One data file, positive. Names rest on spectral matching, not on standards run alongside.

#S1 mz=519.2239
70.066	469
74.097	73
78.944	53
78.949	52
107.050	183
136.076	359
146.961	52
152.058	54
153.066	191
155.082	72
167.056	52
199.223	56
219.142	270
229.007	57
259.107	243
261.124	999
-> Composition C28H31N4O6+; not identified further. Likely class: Carboxylic acids and derivatives. Retention time: 58 s.

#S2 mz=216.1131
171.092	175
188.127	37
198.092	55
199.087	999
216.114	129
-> C12H14N3O+; most likely C12H13N3O as [M+H]+. No structure assigned. Retention time: 81 s.

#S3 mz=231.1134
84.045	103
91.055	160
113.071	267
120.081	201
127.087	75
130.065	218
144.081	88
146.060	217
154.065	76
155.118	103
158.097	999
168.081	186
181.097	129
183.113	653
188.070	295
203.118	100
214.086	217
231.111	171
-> [M+H]+ of C13H14N2O2. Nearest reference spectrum Tetrahydroharman-3-carboxylic acid, [nH]1c2c(c3ccccc13)CC(C(=O)O)NC2C; the fit is partial, so an isomer is as likely. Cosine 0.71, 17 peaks. Retention time: 82 s.

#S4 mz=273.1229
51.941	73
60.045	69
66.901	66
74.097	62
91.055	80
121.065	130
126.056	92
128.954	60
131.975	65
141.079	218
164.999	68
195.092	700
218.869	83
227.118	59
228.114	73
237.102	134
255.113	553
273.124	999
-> Fragments: 255.113 C15H15N2O2+, 237.102 C15H13N2O+, 195.092 C13H11N2+. Ion formula probably C15H17N2O3+. Retention time: 86 s.
Candidates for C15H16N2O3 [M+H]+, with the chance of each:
  4-(9H-Pyrido[3,4-b]indol-1-yl)-1,2,4-butanetriol, OCC(O)CC(O)c1nccc2c1[nH]c1ccccc12: 0.41
  not listed: 0.59

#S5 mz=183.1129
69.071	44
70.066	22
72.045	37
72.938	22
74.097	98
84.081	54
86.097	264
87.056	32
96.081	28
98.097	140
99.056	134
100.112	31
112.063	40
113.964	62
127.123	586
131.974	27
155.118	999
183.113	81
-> Fragment formulas: 155.118 C8H15N2O+, 127.123 C7H15N2+, 86.097 C5H12N+. Composition C9H15N2O2+; not identified further. Retention time: 87 s.
Candidates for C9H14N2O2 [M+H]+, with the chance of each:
  Cyclo(dehydroala-Leu), C=C1NC(=O)C(CC(C)C)NC1=O: 0.22
  Cyclo-(dehydroAla-Ile), C=C1NC(=O)C(C(C)CC)NC1=O: 0.04
  not listed: 0.74

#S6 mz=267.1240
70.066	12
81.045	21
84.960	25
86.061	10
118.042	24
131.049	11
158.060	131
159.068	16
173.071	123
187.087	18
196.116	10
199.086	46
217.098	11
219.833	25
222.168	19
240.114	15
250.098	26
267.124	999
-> Composition C15H15N4O+; not identified further. Retention time: 87 s.
Candidates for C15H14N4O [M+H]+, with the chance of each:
  2-[2-(1H-imidazol-5-yl)ethyliminomethyl]quinolin-8-ol, Oc1cccc2ccc(C=NCCc3cnc[nH]3)nc12: 0.18
  not listed: 0.82

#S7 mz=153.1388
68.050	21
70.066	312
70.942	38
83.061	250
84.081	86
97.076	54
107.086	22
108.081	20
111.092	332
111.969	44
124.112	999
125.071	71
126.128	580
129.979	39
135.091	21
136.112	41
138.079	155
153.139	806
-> Main product ions: 126.128 C8H16N+, 124.112 C8H14N+, 111.092 C6H11N2+. Composition C9H17N2+; not identified further. Retention time: 90 s.

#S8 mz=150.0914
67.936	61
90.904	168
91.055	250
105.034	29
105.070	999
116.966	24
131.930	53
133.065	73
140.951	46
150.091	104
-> Composition C9H12NO+; not identified further. Likely class: Benzene and substituted derivatives. Retention time: 111 s.

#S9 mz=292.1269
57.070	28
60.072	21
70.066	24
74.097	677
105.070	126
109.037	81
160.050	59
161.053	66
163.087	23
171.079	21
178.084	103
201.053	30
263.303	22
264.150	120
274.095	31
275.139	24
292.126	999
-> Composition C12H19N3NaO4+; not identified further. This ion alone may not settle the call. Retention time: 119 s.

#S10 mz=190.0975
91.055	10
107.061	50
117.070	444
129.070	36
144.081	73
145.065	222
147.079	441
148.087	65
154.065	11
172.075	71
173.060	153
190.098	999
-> C10H12N3O+; most likely C10H11N3O as [M+H]+. No structure assigned. Retention time: 127 s.

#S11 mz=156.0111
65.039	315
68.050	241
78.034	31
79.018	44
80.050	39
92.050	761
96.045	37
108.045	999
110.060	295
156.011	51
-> Main product ions: 108.045 C6H6NO+, 92.050 C6H6N+, 65.039 C5H5+. Composition C6H6NO2S+; not identified further. Likely class: Benzene and substituted derivatives. Possibly formed in the source. Retention time: 131 s.

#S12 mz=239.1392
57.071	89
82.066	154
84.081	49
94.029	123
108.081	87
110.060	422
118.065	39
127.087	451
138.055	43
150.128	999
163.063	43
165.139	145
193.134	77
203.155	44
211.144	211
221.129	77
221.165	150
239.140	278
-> Main product ions: 211.144 C11H19N2O2+, 165.139 C10H17N2+, 150.128 C10H16N+, 127.087 C6H11N2O+, 110.060 C6H8NO+, 82.066 C5H8N+. Ion formula probably C12H19N2O3+. Retention time: 133 s.

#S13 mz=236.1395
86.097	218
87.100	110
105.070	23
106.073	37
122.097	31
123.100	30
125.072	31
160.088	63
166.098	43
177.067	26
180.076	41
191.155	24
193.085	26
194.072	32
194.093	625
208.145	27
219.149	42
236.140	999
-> Composition C12H18N3O2+; not identified further. Retention time: 133 s.

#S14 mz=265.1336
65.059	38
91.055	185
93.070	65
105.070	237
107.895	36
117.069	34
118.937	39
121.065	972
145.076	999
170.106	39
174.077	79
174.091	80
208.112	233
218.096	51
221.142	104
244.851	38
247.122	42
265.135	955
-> C17H17N2O+; most likely C17H16N2O as [M+H]+. No structure assigned. Retention time: 135 s.
Candidates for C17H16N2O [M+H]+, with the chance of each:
  Oc1ccc(CCN=Cc2c[nH]c3ccccc23)cc1 (in silico): 0.13
  not listed: 0.87

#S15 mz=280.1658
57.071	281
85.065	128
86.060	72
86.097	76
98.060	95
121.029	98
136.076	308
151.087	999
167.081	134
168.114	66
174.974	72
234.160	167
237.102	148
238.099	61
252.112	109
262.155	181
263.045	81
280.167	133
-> Main product ions: 151.087 C8H11N2O+, 136.076 C8H10NO+. Composition C14H22N3O3+; not identified further. Retention time: 149 s.

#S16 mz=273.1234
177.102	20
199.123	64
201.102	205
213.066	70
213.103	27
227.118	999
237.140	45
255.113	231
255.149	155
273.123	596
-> Assigned ions: 255.113 C15H15N2O2+, 227.118 C14H15N2O+, 201.102 C12H13N2O+. C15H17N2O3+; most likely C15H16N2O3 as [M+H]+. No structure assigned. Retention time: 153 s.

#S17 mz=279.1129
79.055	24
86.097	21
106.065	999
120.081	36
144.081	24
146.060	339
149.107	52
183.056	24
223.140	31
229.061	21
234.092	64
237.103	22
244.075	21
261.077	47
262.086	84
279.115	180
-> C17H15N2O2+; most likely C17H14N2O2 as [M+H]+. No structure assigned. Retention time: 155 s.

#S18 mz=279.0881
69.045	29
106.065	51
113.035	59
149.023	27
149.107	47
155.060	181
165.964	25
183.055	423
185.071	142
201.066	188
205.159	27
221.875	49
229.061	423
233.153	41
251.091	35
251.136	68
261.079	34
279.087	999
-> C15H11N4O2+; most likely C15H10N4O2 as [M+H]+. No structure assigned. Retention time: 157 s.
Candidates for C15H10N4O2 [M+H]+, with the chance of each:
  O=C(c1cnc[nH]1)c1nccc2c1[nH]c1ccc(O)cc12 (in silico): 0.16
  O=C(c1cnc[nH]1)c1nc(O)cc2c1[nH]c1ccccc12 (in silico): 0.03
  not listed: 0.81

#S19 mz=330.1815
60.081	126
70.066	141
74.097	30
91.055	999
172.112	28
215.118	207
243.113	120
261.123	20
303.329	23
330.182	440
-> Peaks explained: 215.118 C13H15N2O+, 91.055 C7H7+, 70.066 C4H8N+, 60.081 C3H10N+. Ion formula probably C18H24N3O3+. Retention time: 157 s.

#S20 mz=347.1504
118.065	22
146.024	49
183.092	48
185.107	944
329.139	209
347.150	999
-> Fragment formulas: 329.139 C20H17N4O+, 185.107 C12H13N2+. Ion formula probably C20H19N4O2+. Retention time: 160 s.

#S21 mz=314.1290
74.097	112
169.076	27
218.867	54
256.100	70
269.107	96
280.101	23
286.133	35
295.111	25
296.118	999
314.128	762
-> Peaks explained: 296.118 C20H14N3+, 269.107 C19H13N2+. C20H16N3O+; most likely C20H15N3O as [M+H]+. No structure assigned. Retention time: 164 s.

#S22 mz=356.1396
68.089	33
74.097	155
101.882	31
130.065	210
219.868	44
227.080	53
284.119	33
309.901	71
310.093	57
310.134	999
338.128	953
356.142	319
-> Peaks explained: 310.134 C21H16N3+, 130.065 C9H8N+. C22H18N3O2+; most likely C22H17N3O2 as [M+H]+. No structure assigned. Retention time: 178 s.

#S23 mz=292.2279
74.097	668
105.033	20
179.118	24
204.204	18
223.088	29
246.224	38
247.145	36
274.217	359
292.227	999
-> Assigned ions: 274.217 C18H28NO+, 74.097 C4H12N+. Composition C18H30NO2+; not identified further. Retention time: 178 s.

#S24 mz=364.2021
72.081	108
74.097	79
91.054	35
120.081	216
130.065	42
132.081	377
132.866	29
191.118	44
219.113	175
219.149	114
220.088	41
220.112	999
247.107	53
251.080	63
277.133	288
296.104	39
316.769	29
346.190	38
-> C22H26N3O2+; most likely C22H25N3O2 as [M+H]+. No structure assigned. Retention time: 179 s.

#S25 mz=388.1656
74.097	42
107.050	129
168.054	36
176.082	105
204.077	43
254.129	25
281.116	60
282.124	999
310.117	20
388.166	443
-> Ion formula probably C23H22N3O3+. Retention time: 190 s.

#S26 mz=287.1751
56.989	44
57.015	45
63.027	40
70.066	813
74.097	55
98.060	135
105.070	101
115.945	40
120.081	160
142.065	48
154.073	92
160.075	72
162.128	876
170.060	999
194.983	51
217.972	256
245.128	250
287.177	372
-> Fragments: 245.128 C14H17N2O2+, 170.060 C11H8NO+, 162.128 C11H16N+, 120.081 C8H10N+, 98.060 C5H8NO+, 70.066 C4H8N+. C17H23N2O2+; most likely C17H22N2O2 as [M+H]+. No structure assigned. Likely class: Carboxylic acids and derivatives. Retention time: 192 s.
Candidates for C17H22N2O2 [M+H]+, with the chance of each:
  CC(C)c1ccc(CC2N=C(O)C3CCCN3C2=O)cc1 (in silico): 0.13
  not listed: 0.87

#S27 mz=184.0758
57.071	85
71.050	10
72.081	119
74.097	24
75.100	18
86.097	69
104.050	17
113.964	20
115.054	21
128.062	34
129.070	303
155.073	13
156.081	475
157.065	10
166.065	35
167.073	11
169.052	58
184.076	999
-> Composition C12H10NO+; not identified further. Retention time: 199 s.

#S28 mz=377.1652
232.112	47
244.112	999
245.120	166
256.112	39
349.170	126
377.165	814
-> Assigned ions: 349.170 C25H21N2+, 244.112 C18H14N+, 232.112 C17H14N+. C26H21N2O+ fits the precursor and fragments; [M+H]+ of C26H20N2O. Structure not assigned. Retention time: 221 s.

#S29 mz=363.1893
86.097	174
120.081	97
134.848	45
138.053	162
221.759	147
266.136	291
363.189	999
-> Peaks explained: 266.136 C12H21NNaO4+, 138.053 C5H9NNaO2+, 120.081 C8H10N+, 86.097 C5H12N+. C17H28N2NaO5+; most likely C17H28N2O5 as [M+Na]+. No structure assigned. Likely class: Carboxylic acids and derivatives. Retention time: 226 s.

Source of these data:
Sample origin: Bacillus subtilis
Treatment: sulfamethoxazole
Study: ChemProp2-Xenobiotic Metabolism
